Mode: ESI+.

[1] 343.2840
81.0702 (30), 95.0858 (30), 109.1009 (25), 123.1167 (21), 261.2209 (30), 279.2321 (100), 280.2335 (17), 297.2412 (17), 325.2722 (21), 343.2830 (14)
The ion is C20H39O4+. Likely class: Fatty Acyls. (p = 1.00). Retention 453 s.
Assigned peaks: 81.0702 = C6H9+; 95.0858 = C7H11+; 109.1009 = C8H13+; 123.1167 = C9H15+; 261.2209 = C18H29O+ (C2H10O3 lost); 279.2321 = C18H31O2+ (C2H8O2 lost); 297.2412 = C18H33O3+ (C2H6O lost); 325.2722 = C20H37O3+ (H2O lost); 343.2830 = precursor

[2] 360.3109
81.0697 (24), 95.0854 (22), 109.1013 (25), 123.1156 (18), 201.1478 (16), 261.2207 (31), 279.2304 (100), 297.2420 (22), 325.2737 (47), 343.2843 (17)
Ion C20H42NO4+, likely [M+NH4]+ of C20H38O4; structure open. Likely class: Fatty Acyls. (p = 0.92). Retention 454 s.
Assigned peaks: 81.0697 = C6H9+; 95.0854 = C7H11+; 109.1013 = C8H13+; 201.1478 = C11H21O3+; 261.2207 = C18H29O+ (C2H13NO3 lost); 279.2304 = C18H31O2+ (C2H11NO2 lost); 297.2420 = C18H33O3+ (C2H9NO lost); 325.2737 = C20H37O3+ (H2O + NH3 lost); 343.2843 = C20H39O4+ (NH3 lost)

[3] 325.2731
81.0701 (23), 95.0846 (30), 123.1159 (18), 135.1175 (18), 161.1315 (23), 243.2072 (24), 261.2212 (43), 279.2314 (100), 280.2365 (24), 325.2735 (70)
The ion is C20H37O3+. (p = 0.99). Retention 455 s.
Assigned peaks: 81.0701 = C6H9+; 95.0846 = C7H11+; 123.1159 = C9H15+; 135.1175 = C10H15+; 161.1315 = C12H17+; 261.2212 = C18H29O+ (C2H8O2 lost); 279.2314 = C18H31O2+ (C2H6O lost); 325.2735 = precursor

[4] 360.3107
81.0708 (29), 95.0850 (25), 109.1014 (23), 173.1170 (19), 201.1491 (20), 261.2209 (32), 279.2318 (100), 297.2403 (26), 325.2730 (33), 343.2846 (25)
Ion C20H42NO4+, likely [M+NH4]+ of C20H38O4; structure open. Likely class: Fatty Acyls. (p = 0.92). Retention 455 s.
Assigned peaks: 95.0850 = C7H11+; 109.1014 = C8H13+; 173.1170 = C9H17O3+; 201.1491 = C11H21O3+; 261.2209 = C18H29O+ (C2H13NO3 lost); 279.2318 = C18H31O2+ (C2H11NO2 lost); 325.2730 = C20H37O3+ (H2O + NH3 lost); 343.2846 = C20H39O4+ (NH3 lost)

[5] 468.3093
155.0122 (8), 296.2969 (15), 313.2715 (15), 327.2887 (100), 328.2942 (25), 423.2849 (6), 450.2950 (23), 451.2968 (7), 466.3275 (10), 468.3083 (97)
Level 3: LPE 17:0 | C22H46NO7P | [M+H]+. Retention 456 s.
Assigned peaks: 327.2887 = C20H39O3+; 423.2849 = C21H44O6P+ (CH3NO lost); 468.3083 = precursor

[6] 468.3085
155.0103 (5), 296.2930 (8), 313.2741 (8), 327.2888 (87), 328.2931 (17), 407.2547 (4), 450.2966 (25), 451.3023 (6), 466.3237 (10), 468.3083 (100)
[M+H]+ of LPE 17:0, C22H46NO7P (rule-based lipid annotation). Branching and the place of the chain on the backbone are not determined. Retention 457 s.
Assigned peaks: 155.0103 = C3H8O5P+; 313.2741 = C19H37O3+; 327.2888 = C20H39O3+; 407.2547 = C20H40O6P+ (C2H7NO lost); 450.2966 = C22H45NO6P+ (H2O lost); 468.3083 = precursor

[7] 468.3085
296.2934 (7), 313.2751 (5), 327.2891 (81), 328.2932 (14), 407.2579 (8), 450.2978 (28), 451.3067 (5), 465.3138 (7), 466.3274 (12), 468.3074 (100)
lysophosphatidylethanolamine; LPE 17:0; C22H46NO7P; [M+H]+. Retention 458 s.
Assigned peaks: 296.2934 = C19H38NO+; 327.2891 = C20H39O3+; 450.2978 = C22H45NO6P+ (H2O lost); 468.3074 = precursor

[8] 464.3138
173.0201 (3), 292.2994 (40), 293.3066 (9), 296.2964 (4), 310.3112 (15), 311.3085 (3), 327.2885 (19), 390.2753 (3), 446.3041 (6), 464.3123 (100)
Tentative: LPE O-18:2 (C23H46NO6P, [M+H]+). Retention 459 s.
Assigned peaks: 173.0201 = C3H10O6P+; 292.2994 = C20H38N+; 310.3112 = C20H40NO+; 390.2753 = C20H41NO4P+ (C3H6O2 lost); 446.3041 = C23H45NO5P+ (H2O lost); 464.3123 = precursor

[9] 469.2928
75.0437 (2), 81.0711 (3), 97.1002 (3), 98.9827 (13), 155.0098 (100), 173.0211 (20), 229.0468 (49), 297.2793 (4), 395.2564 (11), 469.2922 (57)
[M+H]+ of LPG O-16:1, C22H45O8P. (p = 0.92). Retention 469 s.
Assigned peaks: 155.0098 = C3H8O5P+; 173.0211 = C3H10O6P+; 229.0468 = C6H14O7P+; 297.2793 = C19H37O2+; 395.2564 = C19H40O6P+ (C3H6O2 lost); 469.2922 = precursor

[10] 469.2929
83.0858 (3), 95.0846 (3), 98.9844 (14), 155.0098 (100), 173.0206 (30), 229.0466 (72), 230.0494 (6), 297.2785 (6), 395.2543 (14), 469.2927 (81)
[M+H]+ of LPG O-16:1, C22H45O8P. (p = 0.94). Retention 471 s.
Assigned peaks: 98.9844 = H4O4P+; 155.0098 = C3H8O5P+; 173.0206 = C3H10O6P+; 229.0466 = C6H14O7P+; 297.2785 = C19H37O2+; 395.2543 = C19H40O6P+ (C3H6O2 lost); 469.2927 = precursor

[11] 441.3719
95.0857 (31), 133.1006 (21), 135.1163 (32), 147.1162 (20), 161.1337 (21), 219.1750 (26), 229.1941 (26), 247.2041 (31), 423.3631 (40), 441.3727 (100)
The ion is C30H49O2+. Likely class: Prenol lipids. (p = 1.00). Retention 473 s.
Assigned peaks: 95.0857 = C7H11+; 133.1006 = C10H13+; 135.1163 = C10H15+; 147.1162 = C11H15+; 229.1941 = C17H25+; 423.3631 = C30H47O+ (H2O lost); 441.3727 = precursor

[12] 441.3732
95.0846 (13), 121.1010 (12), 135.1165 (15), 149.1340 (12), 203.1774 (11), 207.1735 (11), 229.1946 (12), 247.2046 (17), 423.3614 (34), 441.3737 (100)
The ion is C30H49O2+. Likely class: Prenol lipids. (p = 1.00). Retention 474 s.
Assigned peaks: 95.0846 = C7H11+; 121.1010 = C9H13+; 135.1165 = C10H15+; 207.1735 = C14H23O+; 229.1946 = C17H25+; 247.2046 = C17H27O+; 423.3614 = C30H47O+ (H2O lost); 441.3737 = precursor

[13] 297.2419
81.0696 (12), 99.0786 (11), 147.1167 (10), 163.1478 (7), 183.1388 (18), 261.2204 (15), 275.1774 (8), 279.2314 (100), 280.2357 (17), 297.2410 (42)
Ion C18H33O3+, likely [M+H]+ of C18H32O3; structure open. (p = 0.90). Retention 479 s.
Assigned peaks: 81.0696 = C6H9+; 147.1167 = C11H15+; 163.1478 = C12H19+; 261.2204 = C18H29O+ (2 H2O lost); 279.2314 = C18H31O2+ (H2O lost); 297.2410 = precursor

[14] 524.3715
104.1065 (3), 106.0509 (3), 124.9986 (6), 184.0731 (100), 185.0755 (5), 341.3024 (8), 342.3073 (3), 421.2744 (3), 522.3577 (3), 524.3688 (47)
Level 3: LPC 18:0 | C26H54NO7P | [M+H]+. Retention 480 s.
Assigned peaks: 184.0731 = C5H15NO4P+; 524.3688 = precursor

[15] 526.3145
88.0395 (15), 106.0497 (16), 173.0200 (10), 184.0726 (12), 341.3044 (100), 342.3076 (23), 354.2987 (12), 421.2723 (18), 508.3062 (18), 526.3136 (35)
[M+H]+ of LPS 18:0, C24H48NO9P. (p = 0.95). Retention 485 s.
Assigned peaks: 88.0395 = C3H6NO2+; 106.0497 = C3H8NO3+; 173.0200 = C3H10O6P+; 184.0726 = C5H15NO4P+; 341.3044 = C21H41O3+; 354.2987 = C21H40NO3+; 421.2723 = C21H42O6P+; 526.3136 = precursor

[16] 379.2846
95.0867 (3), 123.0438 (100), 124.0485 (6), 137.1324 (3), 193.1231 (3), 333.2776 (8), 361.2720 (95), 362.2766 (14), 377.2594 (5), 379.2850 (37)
Ion C23H39O4+, likely [M+H]+ of C23H38O4; structure open. (p = 0.97). Retention 487 s.
Assigned peaks: 123.0438 = C7H7O2+; 333.2776 = C22H37O2+ (CH2O2 lost); 361.2720 = C23H37O3+ (H2O lost); 379.2850 = precursor
Candidates for C23H38O4 [M+H]+, with the chance of each: 17-(3,5-dihydroxyphenyl)heptadecanoic acid, O=C(O)CCCCCCCCCCCCCCCCc1cc(O)cc(O)c1 (in silico) (10%); something else (90%)

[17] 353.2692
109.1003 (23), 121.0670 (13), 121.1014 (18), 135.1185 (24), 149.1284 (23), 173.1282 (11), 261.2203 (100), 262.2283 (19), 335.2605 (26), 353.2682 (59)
The ion is C21H37O4+. (p = 0.97). Retention 487 s.
Assigned peaks: 109.1003 = C8H13+; 121.1014 = C9H13+; 261.2203 = C18H29O+ (C3H8O3 lost); 262.2283 = C18H30O+•; 353.2682 = precursor

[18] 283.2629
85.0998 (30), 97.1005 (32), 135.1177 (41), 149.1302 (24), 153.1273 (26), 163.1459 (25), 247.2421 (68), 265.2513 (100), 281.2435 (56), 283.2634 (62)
The ion is C18H35O2+. (p = 1.00). Retention 487 s.
Assigned peaks: 97.1005 = C7H13+; 153.1273 = C10H17O+; 247.2421 = C18H31+ (2 H2O lost); 265.2513 = C18H33O+ (H2O lost); 283.2634 = precursor

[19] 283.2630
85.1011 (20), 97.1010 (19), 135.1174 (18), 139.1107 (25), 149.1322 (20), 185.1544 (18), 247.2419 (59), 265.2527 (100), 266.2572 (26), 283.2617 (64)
The ion is C18H35O2+. (p = 1.00). Retention 488 s.
Assigned peaks: 85.1011 = C6H13+; 97.1010 = C7H13+; 135.1174 = C10H15+; 139.1107 = C9H15O+; 149.1322 = C11H17+; 247.2419 = C18H31+ (2 H2O lost); 265.2527 = C18H33O+ (H2O lost); 283.2617 = precursor

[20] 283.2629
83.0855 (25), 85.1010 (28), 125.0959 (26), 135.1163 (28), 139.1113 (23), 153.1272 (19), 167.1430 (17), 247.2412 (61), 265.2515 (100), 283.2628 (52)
The ion is C18H35O2+. (p = 1.00). Retention 490 s.
Assigned peaks: 83.0855 = C6H11+; 85.1010 = C6H13+; 125.0959 = C8H13O+; 135.1163 = C10H15+; 139.1113 = C9H15O+; 153.1272 = C10H17O+; 167.1430 = C11H19O+; 247.2412 = C18H31+ (2 H2O lost); 265.2515 = C18H33O+ (H2O lost); 283.2628 = precursor

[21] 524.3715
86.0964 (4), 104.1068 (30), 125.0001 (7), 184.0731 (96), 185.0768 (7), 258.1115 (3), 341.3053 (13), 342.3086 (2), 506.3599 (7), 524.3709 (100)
Fragments are those of a lysophosphatidylcholine. Mass fits LPC 18:0, C26H54NO7P, as [M+H]+. Retention 490 s.
Assigned peaks: 86.0964 = C5H12N+; 104.1068 = C5H14NO+; 125.0001 = C2H6O4P+; 184.0731 = C5H15NO4P+; 341.3053 = C21H41O3+; 506.3599 = C26H53NO6P+ (H2O lost); 524.3709 = precursor

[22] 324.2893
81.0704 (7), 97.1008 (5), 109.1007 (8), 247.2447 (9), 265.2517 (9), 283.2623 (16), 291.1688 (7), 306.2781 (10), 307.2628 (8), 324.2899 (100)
The ion is C20H38NO2+. (p = 0.99). Retention 491 s.
Assigned peaks: 81.0704 = C6H9+; 97.1008 = C7H13+; 109.1007 = C8H13+; 265.2517 = C18H33O+ (C2H5NO lost); 283.2623 = C18H35O2+ (C2H3N lost); 306.2781 = C20H36NO+ (H2O lost); 307.2628 = C20H35O2+ (NH3 lost); 324.2899 = precursor

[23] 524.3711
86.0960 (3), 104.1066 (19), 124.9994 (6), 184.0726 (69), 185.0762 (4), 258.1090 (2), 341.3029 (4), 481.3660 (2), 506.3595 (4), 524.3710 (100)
Lipid: LPC 18:0 (C26H54NO7P, [M+H]+). Retention 493 s.
Assigned peaks: 104.1066 = C5H14NO+; 124.9994 = C2H6O4P+; 184.0726 = C5H15NO4P+; 506.3595 = C26H53NO6P+ (H2O lost); 524.3710 = precursor

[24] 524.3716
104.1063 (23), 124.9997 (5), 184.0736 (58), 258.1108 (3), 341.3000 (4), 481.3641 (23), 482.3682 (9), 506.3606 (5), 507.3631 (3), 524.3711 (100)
Lipid: LPC 18:0 (C26H54NO7P, [M+H]+). Retention 496 s.
Assigned peaks: 104.1063 = C5H14NO+; 124.9997 = C2H6O4P+; 184.0736 = C5H15NO4P+; 258.1108 = C8H21NO6P+; 481.3641 = C25H54O6P+ (HNCO lost); 506.3606 = C26H53NO6P+ (H2O lost); 524.3711 = precursor

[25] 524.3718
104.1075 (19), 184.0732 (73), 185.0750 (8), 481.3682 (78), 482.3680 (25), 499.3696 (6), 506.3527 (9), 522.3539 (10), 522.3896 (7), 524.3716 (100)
LPC 18:0, C26H54NO7P, [M+H]+; lysophosphatidylcholine by its class-specific fragments. Retention 498 s.
Assigned peaks: 104.1075 = C5H14NO+; 184.0732 = C5H15NO4P+; 524.3716 = precursor

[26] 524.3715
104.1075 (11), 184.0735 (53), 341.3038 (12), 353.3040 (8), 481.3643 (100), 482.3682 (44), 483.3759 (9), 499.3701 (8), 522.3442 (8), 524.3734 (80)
Lipid: LPC 18:0 (C26H54NO7P, [M+H]+). Branching and the place of the chain on the backbone are not determined. Retention 499 s.
Assigned peaks: 104.1075 = C5H14NO+; 184.0735 = C5H15NO4P+; 341.3038 = C21H41O3+; 353.3040 = C22H41O3+; 481.3643 = C25H54O6P+ (HNCO lost); 524.3734 = precursor

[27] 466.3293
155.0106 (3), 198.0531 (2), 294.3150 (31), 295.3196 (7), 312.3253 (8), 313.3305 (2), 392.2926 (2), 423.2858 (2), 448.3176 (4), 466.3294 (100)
Ion C23H49NO6P+, likely [M+H]+ of C23H48NO6P; structure open. Likely class: Glycerophospholipids. (p = 0.97). Retention 502 s.
Assigned peaks: 155.0106 = C3H8O5P+; 198.0531 = C5H13NO5P+; 294.3150 = C20H40N+; 312.3253 = C20H42NO+; 392.2926 = C20H43NO4P+ (C3H6O2 lost); 423.2858 = C21H44O6P+ (C2H5N lost); 448.3176 = C23H47NO5P+ (H2O lost); 466.3294 = precursor
Candidates for C23H48NO6P [M+H]+, with the chance of each: CCCCCCCCC=CCCCCCCCCNCCOP(=O)(O)OCC(O)CO (in silico) (9%); something else (91%)

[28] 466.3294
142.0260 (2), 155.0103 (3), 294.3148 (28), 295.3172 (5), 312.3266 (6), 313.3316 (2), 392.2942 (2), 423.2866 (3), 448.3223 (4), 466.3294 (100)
Ion C23H49NO6P+, likely [M+H]+ of C23H48NO6P; structure open. Likely class: Glycerophospholipids. (p = 0.97). Retention 503 s.
Assigned peaks: 142.0260 = C2H9NO4P+; 155.0103 = C3H8O5P+; 294.3148 = C20H40N+; 312.3266 = C20H42NO+; 423.2866 = C21H44O6P+ (C2H5N lost); 466.3294 = precursor
Candidates for C23H48NO6P [M+H]+, with the chance of each: CCCCCCCCC=CCCCCCCCCNCCOP(=O)(O)OCC(O)CO (in silico) (9%); something else (91%)

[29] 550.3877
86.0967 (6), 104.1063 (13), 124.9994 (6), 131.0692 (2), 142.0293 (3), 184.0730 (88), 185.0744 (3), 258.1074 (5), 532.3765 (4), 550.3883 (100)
Level 3: LPC 20:1 | C28H56NO7P | [M+H]+. Retention 503 s.
Assigned peaks: 86.0967 = C5H12N+; 104.1063 = C5H14NO+; 124.9994 = C2H6O4P+; 184.0730 = C5H15NO4P+; 532.3765 = C28H55NO6P+ (H2O lost); 550.3883 = precursor

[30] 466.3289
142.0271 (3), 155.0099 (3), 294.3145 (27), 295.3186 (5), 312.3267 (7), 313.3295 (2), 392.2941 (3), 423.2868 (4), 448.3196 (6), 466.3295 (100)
Ion C23H49NO6P+, likely [M+H]+ of C23H48NO6P; structure open. Likely class: Glycerophospholipids. (p = 0.95). Retention 504 s.
Assigned peaks: 142.0271 = C2H9NO4P+; 155.0099 = C3H8O5P+; 294.3145 = C20H40N+; 312.3267 = C20H42NO+; 423.2868 = C21H44O6P+ (C2H5N lost); 448.3196 = C23H47NO5P+ (H2O lost); 466.3295 = precursor
Candidates for C23H48NO6P [M+H]+, with the chance of each: CCCCCCCCC=CCCCCCCCCNCCOP(=O)(O)OCC(O)CO (in silico) (9%); something else (91%)

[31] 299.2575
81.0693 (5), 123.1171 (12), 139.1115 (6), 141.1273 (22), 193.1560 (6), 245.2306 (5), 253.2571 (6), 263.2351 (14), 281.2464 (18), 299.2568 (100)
The ion is C18H35O3+. (p = 0.99). Retention 508 s.
Assigned peaks: 81.0693 = C6H9+; 123.1171 = C9H15+; 139.1115 = C9H15O+; 141.1273 = C9H17O+; 281.2464 = C18H33O2+ (H2O lost); 299.2568 = precursor

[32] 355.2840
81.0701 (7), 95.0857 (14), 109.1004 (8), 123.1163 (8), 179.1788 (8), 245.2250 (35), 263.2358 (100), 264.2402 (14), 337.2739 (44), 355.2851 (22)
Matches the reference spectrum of MG 18:2: C21H38O4, ion [M+H]+. Double-bond position and branching are not determined. (monoacylglycerol). Retention 522 s.
Assigned peaks: 81.0701 = C6H9+; 95.0857 = C7H11+; 109.1004 = C8H13+; 123.1163 = C9H15+; 179.1788 = C13H23+; 245.2250 = C18H29+; 263.2358 = C18H31O+ (C3H8O3 lost); 337.2739 = C21H37O3+ (H2O lost); 355.2851 = precursor

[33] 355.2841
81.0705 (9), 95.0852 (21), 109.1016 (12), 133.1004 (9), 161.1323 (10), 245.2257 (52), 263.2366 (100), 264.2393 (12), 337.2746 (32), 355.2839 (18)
Lipid MG 18:2 (C21H38O4, [M+H]+), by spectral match. (monoacylglycerol). Retention 531 s.
Assigned peaks: 81.0705 = C6H9+; 95.0852 = C7H11+; 109.1016 = C8H13+; 133.1004 = C10H13+; 161.1323 = C12H17+; 245.2257 = C18H29+; 263.2366 = C18H31O+ (C3H8O3 lost); 337.2746 = C21H37O3+ (H2O lost); 355.2839 = precursor

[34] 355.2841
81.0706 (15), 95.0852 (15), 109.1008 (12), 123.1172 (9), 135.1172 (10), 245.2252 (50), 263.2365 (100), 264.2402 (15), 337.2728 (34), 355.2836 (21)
MG 18:2, C21H38O4, [M+H]+ (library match). The chain is known only by its carbons and double bonds. Retention 532 s.
Assigned peaks: 81.0706 = C6H9+; 95.0852 = C7H11+; 109.1008 = C8H13+; 123.1172 = C9H15+; 135.1172 = C10H15+; 245.2252 = C18H29+; 263.2365 = C18H31O+ (C3H8O3 lost); 337.2728 = C21H37O3+ (H2O lost); 355.2836 = precursor

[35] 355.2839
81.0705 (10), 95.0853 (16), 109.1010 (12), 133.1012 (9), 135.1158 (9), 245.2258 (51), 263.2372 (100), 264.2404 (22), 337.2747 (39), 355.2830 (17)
Lipid MG 18:2 (C21H38O4, [M+H]+), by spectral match. Retention 533 s.
Assigned peaks: 81.0705 = C6H9+; 95.0853 = C7H11+; 109.1010 = C8H13+; 133.1012 = C10H13+; 135.1158 = C10H15+; 245.2258 = C18H29+; 263.2372 = C18H31O+ (C3H8O3 lost); 355.2830 = precursor

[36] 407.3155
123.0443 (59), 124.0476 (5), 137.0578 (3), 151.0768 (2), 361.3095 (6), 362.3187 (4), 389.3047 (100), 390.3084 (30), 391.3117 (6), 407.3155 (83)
Ion C25H43O4+, likely [M+H]+ of C25H42O4; structure open. (p = 0.99). Retention 538 s.
Assigned peaks: 123.0443 = C7H7O2+; 361.3095 = C24H41O2+ (CH2O2 lost); 389.3047 = C25H41O3+ (H2O lost); 407.3155 = precursor
Candidates for C25H42O4 [M+H]+, with the chance of each: O=C(O)CCCCCCCCCCCCCCCCCCc1cc(O)cc(O)c1 (in silico) (10%); something else (90%)

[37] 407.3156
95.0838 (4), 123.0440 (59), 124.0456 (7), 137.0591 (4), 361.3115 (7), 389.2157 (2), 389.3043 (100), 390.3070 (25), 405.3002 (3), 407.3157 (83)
Ion C25H43O4+, likely [M+H]+ of C25H42O4; structure open. (p = 0.98). Retention 540 s.
Assigned peaks: 123.0440 = C7H7O2+; 137.0591 = C8H9O2+; 389.3043 = C25H41O3+ (H2O lost); 407.3157 = precursor
Candidates for C25H42O4 [M+H]+, with the chance of each: O=C(O)CCCCCCCCCCCCCCCCCCc1cc(O)cc(O)c1 (in silico) (10%); something else (90%)

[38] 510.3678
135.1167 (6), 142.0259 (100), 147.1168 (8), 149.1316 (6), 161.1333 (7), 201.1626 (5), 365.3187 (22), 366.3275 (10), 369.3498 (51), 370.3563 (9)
C29H52NO4P, [M+H]+: CC(C)CCCC(C)C1CCC2C3CC=C4CC(OP(=O)(O)OCCN)CCC4(C)C3CCC12C or an isomer (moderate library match). Retention 542 s.
Assigned peaks: 135.1167 = C10H15+; 142.0259 = C2H9NO4P+; 147.1168 = C11H15+; 149.1316 = C11H17+; 201.1626 = C15H21+; 369.3498 = C27H45+

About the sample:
Source: Mus musculus
Instrument: maXis
Material: feces
Treatment: poly I:C, Streptococcus
Project: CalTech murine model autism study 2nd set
